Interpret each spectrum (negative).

{"title": "S1", "selected_ion_mz": 194.0459, "collision_energy": 35, "charge_state": "1-", "peakList": [[107.037,100,"C6H5NO-•"],[150.056,74,"C8H8NO2-"],[104.929,21],[194.045,16,"C9H8NO4- precursor"],[108.045,9,"C6H6NO-"],[69.976,5]]}
ID: N-Acetyl Mesalazine, CC(=O)Nc1ccc(O)c(C(=O)O)c1; C9H9NO4, [M-H]-. No standard was run. Likely class: Benzene and substituted derivatives. Retention 8.2 min.
Structure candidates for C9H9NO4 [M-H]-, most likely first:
- N-Acetyl Mesalazine, CC(=O)Nc1ccc(O)c(C(=O)O)c1 (0.96)
- something else (0.04)

{"title": "S2", "selected_ion_mz": 211.0547, "collision_energy": 35, "charge_state": "1-", "peakList": [[58.996,100,"C2H3S-"],[184.043,29,"C8H10NO2S-"],[140.053,27,"C7H10NS-"],[68.050,15,"C4H6N-"],[121.066,10,"C8H9O-"],[146.104,4],[91.953,4],[156.034,3]]}
ID: C9H11N2O2S-; most likely C9H12N2O2S as [M-H]-. No structure assigned. Likely class: Carboxylic acids and derivatives. Retention 8.2 min.

{"title": "S3", "selected_ion_mz": 329.1033, "collision_energy": 35, "charge_state": "1-", "peakList": [[241.123,100,"C16H17O2-"],[106.042,71,"C7H6O-•"],[134.073,54,"C9H10O-•"],[285.113,48,"C17H17O4-"],[267.102,22,"C17H15O3-"],[102.933,17],[146.923,8],[329.103,7,"C18H17O6- precursor"],[100.933,7],[239.106,6],[209.079,6],[263.316,4],[107.050,4],[88.959,3],[215.166,3],[132.889,3],[88.014,3],[58.997,3]]}
ID: C18H17O6-; most likely C18H18O6 as [M-H]-. No structure assigned. Retention 8.2 min.

{"title": "S4", "selected_ion_mz": 173.0818, "collision_energy": 35, "charge_state": "1-", "peakList": [[129.092,100,"C7H13O2-"],[93.034,44,"C6H5O-"],[173.082,34,"C8H13O4- precursor"],[111.081,5,"C7H11O-"],[155.071,4,"C8H11O3-"],[79.957,4],[98.001,3],[52.079,3],[154.938,3],[123.900,3],[147.157,3],[67.898,3],[76.908,3],[154.946,2],[79.954,2]]}
ID: The ion is C8H13O4-. Retention 8.2 min.

{"title": "S5", "selected_ion_mz": 207.0510, "collision_energy": 35, "charge_state": "1-", "peakList": [[73.029,100,"C3H5O2-"],[75.008,98,"C2H3O3-"],[135.030,95,"C4H7O5-"],[59.014,55,"C2H3O2-"],[161.045,50,"C6H9O5-"],[93.034,32,"C6H5O-"],[149.983,25],[149.974,24],[149.992,23],[149.999,22],[101.024,21,"C4H5O3-"],[149.966,17],[75.003,16],[71.014,15,"C3H3O2-"],[150.009,13],[182.792,12],[66.048,12],[79.957,11]]}
ID: The ion is C7H11O7-. Retention 8.2 min.

{"title": "S6", "selected_ion_mz": 389.1244, "collision_energy": 35, "charge_state": "1-", "peakList": [[271.097,100,"C16H15O4-"],[59.014,50,"C2H3O2-"],[313.108,46,"C18H17O5-"],[345.133,41,"C19H21O6-"],[150.068,39,"C9H10O2-•"],[96.969,25],[149.060,24,"C9H9O2-"],[122.037,15,"C7H6O2-•"],[94.990,9],[173.081,9,"C8H13O4-"],[285.113,9,"C17H17O4-"],[172.199,8]]}
ID: C20H21O8-; most likely C20H22O8 as [M-H]-. No structure assigned. Retention 8.3 min.

{"title": "S7", "selected_ion_mz": 343.1400, "collision_energy": 35, "charge_state": "1-", "peakList": [[163.061,100,"C6H11O5-"],[101.024,60,"C4H5O3-"],[297.134,55,"C15H21O6-"],[71.014,41,"C3H3O2-"],[59.014,36,"C2H3O2-"],[85.029,20,"C4H5O2-"],[73.029,20,"C3H5O2-"],[113.024,10,"C5H5O3-"],[97.029,8],[115.040,7,"C5H7O3-"],[89.024,6,"C3H5O3-"],[102.949,5],[164.965,5],[69.034,4,"C4H5O-"],[127.040,3,"C6H7O3-"],[161.045,3,"C6H9O5-"],[131.034,3,"C5H7O4-"],[78.959,2]]}
ID: Level 3: related to the [M+HCOO]- ion of 2-Phenylethyl D-rutinoside, CC1OC(OCC2OC(OCCc3ccccc3)C(O)C(O)C2O)C(O)C(O)C1O, with -C5H8O4 (-132.0423 Da). (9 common, 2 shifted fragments) That gives C15H22O6 ([M+HCOO]-). The scaffold is a hypothesis. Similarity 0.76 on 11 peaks. Retention 8.3 min.

{"title": "S8", "selected_ion_mz": 171.0662, "collision_energy": 35, "charge_state": "1-", "peakList": [[127.076,100,"C7H11O2-"],[79.957,20],[171.066,11,"C8H11O4- precursor"],[107.050,8,"C7H7O-"],[62.084,4],[103.019,3],[54.035,3]]}
ID: C8H11O4-; most likely C8H12O4 as [M-H]-. No structure assigned. Retention 8.3 min.
Structure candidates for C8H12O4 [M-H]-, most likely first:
- 1,4-Cyclohexanedicarboxylic acid, O=C(O)C1CCC(C(=O)O)CC1 (0.23)
- 1,2-Cyclohexanedicarboxylic acid, O=C(O)C1CCCCC1C(=O)O (0.07)
- 1,3-Cyclohexanedicarboxylic acid, O=C(O)C1CCCC(C(=O)O)C1 (0.06)
- cyclohexane-1,1-dicarboxylic acid, O=C(O)C1(C(=O)O)CCCCC1 (0.03)
- something else (0.61)

{"title": "S9", "selected_ion_mz": 388.0652, "collision_energy": 35, "charge_state": "1-", "peakList": [[96.969,100,"H2O4P-"],[78.959,27,"O3P-"],[199.001,12,"C4H8O7P-"],[370.055,9],[300.048,6,"C8H15NO9P-"],[98.061,5,"C5H8NO-"],[170.046,5,"C7H8NO4-"],[138.980,4,"C2H4O5P-"],[65.089,4],[192.066,4,"C10H10NO3-"],[150.057,4],[156.162,3],[61.990,3],[76.951,3]]}
ID: The ion is C11H19NO12P-. Retention 8.3 min.

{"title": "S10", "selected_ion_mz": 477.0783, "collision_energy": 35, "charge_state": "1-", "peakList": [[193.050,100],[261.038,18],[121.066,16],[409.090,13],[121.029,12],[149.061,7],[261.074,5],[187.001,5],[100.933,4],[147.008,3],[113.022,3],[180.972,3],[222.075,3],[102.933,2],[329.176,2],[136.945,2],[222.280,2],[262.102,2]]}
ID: Unassigned. Retention 8.3 min.

{"title": "S11", "selected_ion_mz": 211.0548, "collision_energy": 35, "charge_state": "1-", "peakList": [[58.996,100,"C2H3S-"],[184.043,37,"C8H10NO2S-"],[140.054,34,"C7H10NS-"],[68.050,20,"C4H6N-"],[121.065,11,"C8H9O-"],[167.107,9],[165.055,6]]}
ID: C9H11N2O2S-; most likely C9H12N2O2S as [M-H]-. No structure assigned. Likely class: Carboxylic acids and derivatives. Retention 8.4 min.

{"title": "S12", "selected_ion_mz": 171.0663, "collision_energy": 35, "charge_state": "1-", "peakList": [[127.076,100,"C7H11O2-"],[79.957,44],[171.066,15,"C8H11O4- precursor"],[107.050,14,"C7H7O-"],[76.907,5],[78.036,5]]}
ID: C8H11O4-; most likely C8H12O4 as [M-H]-. No structure assigned. Retention 8.4 min.
Structure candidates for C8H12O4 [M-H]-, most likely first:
- 1,4-Cyclohexanedicarboxylic acid, O=C(O)C1CCC(C(=O)O)CC1 (0.23)
- 1,2-Cyclohexanedicarboxylic acid, O=C(O)C1CCCCC1C(=O)O (0.07)
- 1,3-Cyclohexanedicarboxylic acid, O=C(O)C1CCCC(C(=O)O)C1 (0.06)
- cyclohexane-1,1-dicarboxylic acid, O=C(O)C1(C(=O)O)CCCCC1 (0.03)
- something else (0.61)

{"title": "S13", "selected_ion_mz": 409.0907, "collision_energy": 35, "charge_state": "1-", "peakList": [[193.050,100,"C10H9O4-"],[121.029,19,"C7H5O2-"],[121.066,17,"C8H9O-"],[261.074,13,"C12H14NaO5-"],[187.001,11],[409.090,8,"C20H18NaO8- precursor"],[149.060,7,"C9H9O2-"],[162.969,4],[217.048,4],[100.954,4],[152.995,4],[161.022,3],[147.008,3],[81.871,3]]}
ID: C20H18NaO8-; most likely C20H20O8 as [M+Na-2H]-. No structure assigned. This ion alone may not settle the call. Retention 8.4 min.

{"title": "S14", "selected_ion_mz": 289.0388, "collision_energy": 35, "charge_state": "1-", "peakList": [[193.050,100,"C10H9O4-"],[121.066,29,"C8H9O-"],[121.029,23,"C7H5O2-"],[149.061,19,"C9H9O2-"],[125.097,12,"C8H13O-"],[147.008,7],[79.957,7],[152.115,5],[52.912,5],[101.941,5]]}
ID: Formula only (level 4): ion C11H13O7S-; adduct uncertain. Retention 8.4 min.

{"title": "S15", "selected_ion_mz": 211.0547, "collision_energy": 35, "charge_state": "1-", "peakList": [[58.996,100,"C2H3S-"],[121.066,25,"C8H9O-"],[140.054,24,"C7H10NS-"],[184.044,24,"C8H10NO2S-"],[68.050,18,"C4H6N-"],[165.055,10],[70.972,8],[119.050,8,"C8H7O-"],[59.032,7],[73.088,7]]}
ID: C9H11N2O2S-; most likely C9H12N2O2S as [M-H]-. No structure assigned. Likely class: Carboxylic acids and derivatives. Retention 8.5 min.

{"title": "S16", "selected_ion_mz": 343.1400, "collision_energy": 35, "charge_state": "1-", "peakList": [[297.134,100,"C15H21O6-"],[163.061,98,"C6H11O5-"],[101.024,96,"C4H5O3-"],[71.014,78,"C3H3O2-"],[59.014,43,"C2H3O2-"],[85.029,39,"C4H5O2-"],[73.029,27,"C3H5O2-"],[164.965,24],[113.024,19,"C5H5O3-"],[78.959,14],[132.992,12],[102.949,11],[96.969,11],[170.955,10],[141.092,9,"C8H13O2-"],[79.988,9],[56.943,9],[221.118,9,"C13H17O3-"]]}
ID: The ion is C16H23O8-. Retention 8.5 min.

{"title": "S17", "selected_ion_mz": 121.0657, "collision_energy": 35, "charge_state": "1-", "peakList": [[92.026,100,"C6H4O-•"],[75.009,50],[93.034,29,"C6H5O-"],[104.004,20],[87.104,19]]}
ID: The ion is C8H9O-. Retention 8.5 min.

{"title": "S18", "selected_ion_mz": 187.0976, "collision_energy": 35, "charge_state": "1-", "peakList": [[125.097,100,"C8H13O-"],[107.050,57],[187.097,46,"C9H15O4- precursor"],[97.066,16,"C6H9O-"],[79.957,13],[123.081,9,"C8H11O-"],[143.107,4,"C8H15O2-"],[80.965,2]]}
ID: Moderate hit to Azelaic acid, O=C(O)CCCCCCCC(=O)O; C9H16O4 as [M-H]-. The formula is firmer than the structure. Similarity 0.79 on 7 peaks. Retention 8.5 min.

{"title": "S19", "selected_ion_mz": 359.1250, "collision_energy": 35, "charge_state": "1-", "peakList": [[315.135,100,"C17H19N2O4-"],[243.113,41,"C14H15N2O2-"],[146.061,35,"C9H8NO-"],[124.076,27,"C7H10NO-"],[359.125,23,"C18H19N2O6- precursor"],[150.092,19,"C9H12NO-"],[121.053,14,"C7H7NO-•"],[271.146,13],[215.119,13,"C13H15N2O-"],[287.140,12,"C16H19N2O3-"],[148.077,11,"C9H10NO-"],[59.013,9,"C2H3O2-"],[243.150,7,"C15H19N2O-"],[74.024,7,"C2H4NO2-"],[122.061,7,"C7H8NO-"],[111.056,5,"C5H7N2O-"],[100.933,5],[332.063,5]]}
ID: C18H19N2O6-; most likely C18H20N2O6 as [M-H]-. No structure assigned. Likely class: Tetrapyrroles and derivatives. Retention 8.5 min.
Structure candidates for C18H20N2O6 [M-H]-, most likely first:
- CC1=C(CCC(=O)O)C(=Cc2[nH]c(C=O)c(C)c2CCC(=O)O)NC1=O (in silico) (0.12)
- something else (0.88)

{"title": "S20", "selected_ion_mz": 187.0071, "collision_energy": 35, "charge_state": "1-", "peakList": [[107.050,100,"C7H7O-"],[125.097,32],[79.957,21],[187.007,16,"C7H7O4S- precursor"],[123.081,5],[97.066,4],[80.965,4,"HO3S-"],[112.846,2],[105.998,2]]}
ID: C7H7O4S-; most likely C7H8O4S as [M-H]-. No structure assigned. Retention 8.5 min.
Structure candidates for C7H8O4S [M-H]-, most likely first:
- o-cresol sulfate, Cc1ccccc1OS(=O)(=O)O (0.10)
- p-Cresol sulfate, Cc1ccc(OS(=O)(=O)O)cc1 (0.09)
- (3-methylphenyl) hydrogen sulfate, Cc1cccc(OS(=O)(=O)O)c1 (0.04)
- something else (0.77)

{"title": "S21", "selected_ion_mz": 211.0547, "collision_energy": 35, "charge_state": "1-", "peakList": [[58.996,100,"C2H3S-"],[184.044,35,"C8H10NO2S-"],[121.066,28,"C8H9O-"],[140.054,26,"C7H10NS-"],[165.056,20],[110.060,14],[164.927,14],[87.010,12]]}
ID: C9H11N2O2S-; most likely C9H12N2O2S as [M-H]-. No structure assigned. Likely class: Carboxylic acids and derivatives. Retention 8.6 min.

{"title": "S22", "selected_ion_mz": 388.0652, "collision_energy": 35, "charge_state": "1-", "peakList": [[96.969,100,"H2O4P-"],[78.959,31,"O3P-"],[370.055,10],[98.061,10,"C5H8NO-"],[300.050,6],[174.956,6],[199.001,5,"C4H8O7P-"],[71.050,5,"C4H7O-"],[138.980,5,"C2H4O5P-"],[357.137,5],[352.908,4],[60.093,4],[87.009,4,"C3H3O3-"]]}
ID: The ion is C11H19NO12P-. Likely class: Organooxygen compounds. Retention 8.6 min.

{"title": "S23", "selected_ion_mz": 187.0975, "collision_energy": 35, "charge_state": "1-", "peakList": [[107.050,100,"C7H7O-"],[79.957,23],[143.107,11,"C8H15O2-"],[125.097,11,"C8H13O-"],[187.097,7,"C9H15O4- precursor"],[80.965,4],[97.066,3],[152.899,3],[129.940,2],[138.886,2],[150.131,2],[139.116,2]]}
ID: C9H15O4-; most likely C9H16O4 as [M-H]-. No structure assigned. Retention 8.6 min.
Structure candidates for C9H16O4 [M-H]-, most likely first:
- 3,4-dimethylheptanedioic acid, CC(CCC(=O)O)C(C)CC(=O)O (0.09)
- Azelaic acid, O=C(O)CCCCCCCC(=O)O (0.05)
- something else (0.86)

{"title": "S24", "selected_ion_mz": 360.2393, "collision_energy": 35, "charge_state": "1-", "peakList": [[74.024,100,"C2H4NO2-"],[360.239,53,"C18H34NO6- precursor"],[61.988,21],[184.134,5,"C10H18NO2-"],[119.864,4],[213.831,4],[76.058,4],[170.810,4],[201.013,4],[350.395,4],[174.108,4],[76.938,3]]}
ID: The ion is C18H34NO6-. Retention 8.7 min.

{"title": "S25", "selected_ion_mz": 297.1532, "collision_energy": 35, "charge_state": "1-", "peakList": [[297.153,100,"C16H25O3S- precursor"],[183.012,58,"C8H7O3S-"],[96.960,19],[79.957,13],[184.020,8,"C8H8O3S-•"],[107.050,8,"C7H7O-"],[51.045,5],[58.893,5]]}
ID: C16H25O3S-; most likely C16H26O3S as [M-H]-. No structure assigned. Likely class: Benzene and substituted derivatives. Retention 8.7 min.
Structure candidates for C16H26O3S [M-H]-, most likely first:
- 4-decan-3-ylbenzenesulfonic acid, CCCCCCCC(CC)c1ccc(S(=O)(=O)O)cc1 (0.18)
- 4-decan-2-ylbenzenesulfonic acid, CCCCCCCCC(C)c1ccc(S(=O)(=O)O)cc1 (0.07)
- 4-decylbenzenesulfonic acid, CCCCCCCCCCc1ccc(S(=O)(=O)O)cc1 (0.05)
- 4-decan-5-ylbenzenesulfonic acid, CCCCCC(CCCC)c1ccc(S(=O)(=O)O)cc1 (0.04)
- C10-LAS, CCCCCCC(CCC)c1ccc(S(=O)(=O)O)cc1 (0.04)
- something else (0.62)

{"title": "S26", "selected_ion_mz": 172.9913, "collision_energy": 35, "charge_state": "1-", "peakList": [[93.034,100,"C6H5O-"],[115.076,16],[172.991,14,"C6H5O4S- precursor"],[79.957,12],[137.103,3],[129.092,3]]}
ID: C6H5O4S-; most likely C6H6O4S as [M-H]-. No structure assigned. Retention 8.7 min.
Structure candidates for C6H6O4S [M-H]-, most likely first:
- O-phenolsulfonic acid, O=S(=O)(O)c1ccccc1O (0.16)
- Phenylsulfate, O=S(=O)(O)Oc1ccccc1 (0.08)
- m-Phenolsulfonic acid, O=S(=O)(O)c1cccc(O)c1 (0.07)
- Phenolsulfonic acid, O=S(=O)(O)c1ccc(O)cc1 (0.05)
- something else (0.64)

{"title": "S27", "selected_ion_mz": 187.0976, "collision_energy": 35, "charge_state": "1-", "peakList": [[107.050,100,"C7H7O-"],[79.957,23],[125.097,5,"C8H13O-"],[149.979,4],[149.988,4],[149.996,4],[143.107,4],[150.012,3],[80.965,3],[149.972,3],[150.004,2],[149.955,2]]}
ID: C9H15O4-; most likely C9H16O4 as [M-H]-. No structure assigned. Retention 8.7 min.
Structure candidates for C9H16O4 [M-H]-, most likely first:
- 3,4-dimethylheptanedioic acid, CC(CCC(=O)O)C(C)CC(=O)O (0.09)
- Azelaic acid, O=C(O)CCCCCCCC(=O)O (0.05)
- something else (0.86)

{"title": "S28", "selected_ion_mz": 137.0243, "collision_energy": 35, "charge_state": "1-", "peakList": [[93.034,100,"C6H5O-"],[137.024,13,"C7H5O3- precursor"],[70.070,4],[65.040,4],[109.029,3],[93.010,3],[64.064,3]]}
ID: C7H5O3-; most likely C7H6O3 as [M-H]-. No structure assigned. Retention 8.7 min.
Structure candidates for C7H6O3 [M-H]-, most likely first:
- Salicylic acid, O=C(O)c1ccccc1O (0.31)
- 4-Hydroxybenzoic acid, O=C(O)c1ccc(O)cc1 (0.14)
- O=C(O)C1=CC(=CO)C=C1 (0.07)
- 3-hydroxybenzoic acid, O=C(O)c1cccc(O)c1 (0.06)
- something else (0.42)

{"title": "S29", "selected_ion_mz": 265.1481, "collision_energy": 35, "charge_state": "1-", "peakList": [[96.960,100,"HO4S-"],[265.148,51,"C12H25O4S- precursor"],[79.957,13],[61.988,12],[112.985,5],[150.917,4],[81.949,3]]}
ID: The ion is C12H25O4S-. Retention 8.8 min.

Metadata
Species: Homo sapiens
MS platform: Thermo Fusion Tribrid Orbitrap
Clinical group: ulcerative colitis
Treatment: before FMT-AID
Material: colon biopsy
Sample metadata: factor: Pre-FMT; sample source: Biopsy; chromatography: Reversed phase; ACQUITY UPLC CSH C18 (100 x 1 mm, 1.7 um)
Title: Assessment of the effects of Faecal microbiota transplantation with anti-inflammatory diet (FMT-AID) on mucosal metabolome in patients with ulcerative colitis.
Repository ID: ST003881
